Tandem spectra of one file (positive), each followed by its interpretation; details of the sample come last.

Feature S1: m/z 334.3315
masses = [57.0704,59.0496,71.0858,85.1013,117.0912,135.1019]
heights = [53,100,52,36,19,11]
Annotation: Ion C19H44NO3+, likely [M+NH4]+ of C19H40O3; structure open. It comes off at 7.9 min.

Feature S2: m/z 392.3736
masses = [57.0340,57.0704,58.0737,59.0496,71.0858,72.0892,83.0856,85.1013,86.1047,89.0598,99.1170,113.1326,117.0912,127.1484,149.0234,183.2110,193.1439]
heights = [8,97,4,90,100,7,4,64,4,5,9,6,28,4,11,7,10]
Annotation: Ion C22H50NO4+, likely [M+NH4]+ of C22H46O4; structure open. Likely class: Organooxygen compounds. It comes off at 8.1 min.
Candidates for C22H46O4 [M+NH4]+, with the chance of each: CCCCCCCCCCCCCOCC(C)OCC(C)OCC(C)O (in silico), p=10% | other, p=90%

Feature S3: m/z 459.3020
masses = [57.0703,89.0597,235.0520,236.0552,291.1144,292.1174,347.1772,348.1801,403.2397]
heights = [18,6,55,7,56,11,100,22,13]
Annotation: Ion C28H44O3P+, likely [M+H]+ of C28H43O3P; structure open. Likely class: Benzene and substituted derivatives. It comes off at 8.3 min.
Candidates for C28H43O3P [M+H]+, with the chance of each: bis(2,4-ditert-butylphenyl) hydrogen phosphite, CC(C)(C)c1ccc(OP(O)Oc2ccc(C(C)(C)C)cc2C(C)(C)C)c(C(C)(C)C)c1, p=49% | bis(3,5-ditert-butylphenyl) hydrogen phosphite, CC(C)(C)c1cc(OP(O)Oc2cc(C(C)(C)C)cc(C(C)(C)C)c2)cc(C(C)(C)C)c1, p=3% | bis(3,4-ditert-butylphenyl) hydrogen phosphite, CC(C)(C)c1ccc(OP(O)Oc2ccc(C(C)(C)C)c(C(C)(C)C)c2)cc1C(C)(C)C, p=3% | other, p=45%

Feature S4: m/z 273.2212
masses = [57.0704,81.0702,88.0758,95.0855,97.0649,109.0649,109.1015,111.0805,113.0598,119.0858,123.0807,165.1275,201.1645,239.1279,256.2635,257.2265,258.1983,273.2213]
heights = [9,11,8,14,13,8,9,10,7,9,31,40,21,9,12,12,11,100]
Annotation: The ion is C19H29O+. It comes off at 7.8 min.

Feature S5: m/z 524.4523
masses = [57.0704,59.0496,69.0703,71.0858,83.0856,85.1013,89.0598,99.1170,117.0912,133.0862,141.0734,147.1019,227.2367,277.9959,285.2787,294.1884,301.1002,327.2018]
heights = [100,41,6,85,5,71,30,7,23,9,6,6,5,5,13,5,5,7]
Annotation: Ion C28H62NO7+, likely [M+NH4]+ of C28H58O7; structure open. Likely class: Organooxygen compounds. It comes off at 8.0 min.
Candidates for C28H58O7 [M+NH4]+, with the chance of each: CCCCCCCCCCCCOCC(C)OCC(C)OCC(C)OCC(C)OCCOCCO, p=12% | CCCCCCCCCCOCC(C)OCC(C)OCC(C)OCC(C)OCC(C)OCC(C)O (in silico), p=9% | other, p=79%

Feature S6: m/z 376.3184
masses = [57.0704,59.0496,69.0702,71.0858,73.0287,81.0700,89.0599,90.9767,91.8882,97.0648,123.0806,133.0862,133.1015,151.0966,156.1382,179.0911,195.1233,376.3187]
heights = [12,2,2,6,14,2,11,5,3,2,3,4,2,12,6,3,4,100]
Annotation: The ion is C22H43NNaO2+. Another ion of the same compound would help confirm this. It comes off at 7.7 min.

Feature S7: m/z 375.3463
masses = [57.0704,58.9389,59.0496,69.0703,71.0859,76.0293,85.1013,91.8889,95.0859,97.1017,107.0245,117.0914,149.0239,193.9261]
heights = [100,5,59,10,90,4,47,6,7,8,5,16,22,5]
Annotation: Ion C22H47O4+, likely [M+H]+ of C22H46O4; structure open. It comes off at 8.0 min.
Candidates for C22H46O4 [M+H]+, with the chance of each: 2-[2-[2-(11-methyldodecoxy)propoxy]propoxy]propan-1-ol, CC(C)CCCCCCCCCCOC(C)COC(C)COC(C)CO, p=9% | CCCCCCCCCCCCCOCC(C)OCC(C)OCC(C)O (in silico), p=7% | other, p=84%

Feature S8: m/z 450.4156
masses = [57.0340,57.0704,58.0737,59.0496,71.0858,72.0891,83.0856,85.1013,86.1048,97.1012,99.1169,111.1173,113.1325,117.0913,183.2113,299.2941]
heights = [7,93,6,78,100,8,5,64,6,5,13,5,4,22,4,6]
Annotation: Ion C25H56NO5+, likely [M+NH4]+ of C25H52O5; structure open. It comes off at 8.3 min.
Candidates for C25H52O5 [M+NH4]+, with the chance of each: CCCCCCCCCCCCCOCC(C)OCC(C)OCC(C)OCC(C)O (in silico), p=19% | other, p=81%

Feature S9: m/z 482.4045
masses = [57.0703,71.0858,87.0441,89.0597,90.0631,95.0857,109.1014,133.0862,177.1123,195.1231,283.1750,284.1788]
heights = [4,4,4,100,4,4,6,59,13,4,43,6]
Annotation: Ion C25H56NO7+, likely [M+NH4]+ of C25H52O7; structure open. Likely class: Organooxygen compounds. It comes off at 7.7 min.
Candidates for C25H52O7 [M+NH4]+, with the chance of each: CCCCCCCCCCCCCOCCOCCOCCOCCOCCOCCO, p=28% | CCCCCCCCCCCC(C)OCCOCCOCCOCCOCCOCCO (in silico), p=6% | other, p=66%

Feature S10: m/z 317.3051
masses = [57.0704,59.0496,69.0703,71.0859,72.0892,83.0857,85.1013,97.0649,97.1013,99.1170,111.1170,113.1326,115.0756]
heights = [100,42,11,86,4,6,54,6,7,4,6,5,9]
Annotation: Assigned ions: 85.1013 C6H13+, 71.0859 C5H11+, 57.0704 C4H9+. Ion C19H41O3+, likely [M+H]+ of C19H40O3; structure open. It comes off at 7.8 min.

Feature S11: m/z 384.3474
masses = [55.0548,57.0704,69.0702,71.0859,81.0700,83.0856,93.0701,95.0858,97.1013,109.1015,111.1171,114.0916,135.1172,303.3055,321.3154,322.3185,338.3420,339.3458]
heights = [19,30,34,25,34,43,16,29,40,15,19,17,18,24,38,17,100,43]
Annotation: Main product ions: 338.3420 C22H44NO+, 97.1013 C7H13+, 83.0856 C6H11+. Ion C23H46NO3+, likely [M+H]+ of C23H45NO3; structure open. It comes off at 8.1 min.
Candidates for C23H45NO3 [M+H]+, with the chance of each: 23-amino-23-oxotricosanoic acid, NC(=O)CCCCCCCCCCCCCCCCCCCCCC(=O)O, p=14% | other, p=86%

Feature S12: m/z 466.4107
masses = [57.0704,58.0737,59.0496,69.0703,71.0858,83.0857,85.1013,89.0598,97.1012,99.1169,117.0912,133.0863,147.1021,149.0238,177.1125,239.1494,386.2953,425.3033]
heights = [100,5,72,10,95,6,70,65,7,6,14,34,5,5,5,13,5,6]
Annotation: Peaks explained: 71.0858 C5H11+, 57.0704 C4H9+. Ion C25H56NO6+, likely [M+NH4]+ of C25H52O6; structure open. It comes off at 7.8 min.
Candidates for C25H52O6 [M+NH4]+, with the chance of each: CCCCCCCCCCCCCCCOCCOCCOCCOCCOCCO, p=29% | CC(C)CCCC(C)CCCC(C)CCOCCOCCOCCOCCOCCO, p=3% | other, p=68%

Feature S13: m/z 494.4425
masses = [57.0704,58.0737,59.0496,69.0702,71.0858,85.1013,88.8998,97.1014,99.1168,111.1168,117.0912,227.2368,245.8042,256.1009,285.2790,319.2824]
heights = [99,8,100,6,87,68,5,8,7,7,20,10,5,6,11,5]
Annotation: Peaks explained: 59.0496 C3H7O+, 57.0704 C4H9+. Ion C27H60NO6+, likely [M+NH4]+ of C27H56O6; structure open. Likely class: Organooxygen compounds. It comes off at 8.2 min.
Candidates for C27H56O6 [M+NH4]+, with the chance of each: CCCCCCCCCCCCOCC(C)OCC(C)OCC(C)OCC(C)OCC(C)O (in silico), p=19% | CCCCCCCCCCCCOC(C)COC(C)COC(C)COC(C)COC(C)CO, p=12% | other, p=69%

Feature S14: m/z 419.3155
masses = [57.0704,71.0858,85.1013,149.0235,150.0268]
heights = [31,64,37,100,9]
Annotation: Main product ions: 149.0235 C8H5O3+, 85.1013 C6H13+, 71.0858 C5H11+, 57.0704 C4H9+. The ion is best explained as C26H43O4+. It comes off at 8.5 min.

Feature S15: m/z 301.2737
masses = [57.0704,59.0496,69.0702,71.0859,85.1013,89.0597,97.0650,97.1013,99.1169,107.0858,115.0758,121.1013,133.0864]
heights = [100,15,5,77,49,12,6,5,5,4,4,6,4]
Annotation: Ion C18H37O3+, likely [M+H]+ of C18H36O3; structure open. It comes off at 7.8 min.

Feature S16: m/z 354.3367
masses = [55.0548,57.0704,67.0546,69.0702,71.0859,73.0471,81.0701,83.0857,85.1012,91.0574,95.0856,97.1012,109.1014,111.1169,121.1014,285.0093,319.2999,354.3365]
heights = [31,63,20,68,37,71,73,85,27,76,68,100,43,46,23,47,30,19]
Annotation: The ion is C22H44NO2+. It comes off at 7.7 min.

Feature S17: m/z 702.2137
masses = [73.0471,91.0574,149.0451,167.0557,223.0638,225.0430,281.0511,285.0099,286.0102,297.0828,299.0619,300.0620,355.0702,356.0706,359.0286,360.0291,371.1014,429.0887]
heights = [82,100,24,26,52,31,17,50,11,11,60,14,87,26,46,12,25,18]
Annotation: No annotation. It comes off at 8.4 min.

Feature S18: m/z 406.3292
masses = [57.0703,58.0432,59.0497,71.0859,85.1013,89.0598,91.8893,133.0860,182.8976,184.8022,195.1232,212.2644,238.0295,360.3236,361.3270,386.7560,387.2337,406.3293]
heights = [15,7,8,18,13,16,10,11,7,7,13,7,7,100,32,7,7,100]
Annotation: Ion C23H45NNaO3+, likely [M+Na]+ of C23H45NO3; structure open. Another ion of the same compound would help confirm this. It comes off at 8.1 min.

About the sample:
Mass spectrometer: Q Exactive
Study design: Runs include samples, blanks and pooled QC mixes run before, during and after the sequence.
Sample: run type: blank
Data set: Laboratory UC Berkeley Metabolomics
Keywords: metabolomics, LC/MS
